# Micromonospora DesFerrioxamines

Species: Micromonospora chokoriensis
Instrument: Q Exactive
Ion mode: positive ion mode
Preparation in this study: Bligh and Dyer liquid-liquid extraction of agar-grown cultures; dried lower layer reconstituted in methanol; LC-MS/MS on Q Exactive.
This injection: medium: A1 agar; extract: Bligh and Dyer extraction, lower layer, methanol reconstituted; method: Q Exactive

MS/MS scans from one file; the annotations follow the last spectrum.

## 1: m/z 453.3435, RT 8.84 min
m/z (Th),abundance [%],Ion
227.1752,100,C12H23N2O2+
201.1230,19,C9H17N2O3+
235.1185,16,C11H15N4O2+
413.2666,15,
219.1746,8,C15H23O+
86.0965,8,C5H12N+
199.1807,7,C11H23N2O+
156.0766,4,C6H10N3O2+
84.0807,4,
228.1793,4,
182.1539,3,
70.0652,3,
406.3072,2,
323.2113,2,
## 2: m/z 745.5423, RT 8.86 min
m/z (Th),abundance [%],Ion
201.1234,100,C9H17N2O3+
319.2336,85,C14H31N4O4+
409.3062,75,
401.2397,48,C18H33N4O6+
745.5432,23,C37H73N6O9+ precursor
727.5308,20,C37H71N6O8+
84.0808,14,C5H10N+
410.3090,11,
89.0597,9,
609.4218,8,
320.2381,8,
427.3177,7,C23H43N2O5+
219.1344,7,
183.1130,6,C9H15N2O2+
## 3: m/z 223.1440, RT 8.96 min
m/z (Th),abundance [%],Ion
223.1440,100,C12H19N2O2+ precursor
195.1493,94,C11H19N2O+
167.1543,9,C10H19N2+
196.1528,4,
141.9587,4,
168.0368,4,
181.0974,3,
159.9695,2,

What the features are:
1 (453.3435): The ion is C24H45N4O4+. Likely class: Carboxylic acids and derivatives. Confidence 0.99.
2 (745.5423): C37H73N6O9+; most likely C37H72N6O9 as [M+H]+. No structure assigned. Likely class: Fatty Acyls.
3 (223.1440): The ion is C12H19N2O2+. Likely class: Carboxylic acids and derivatives. Confidence 1.00.
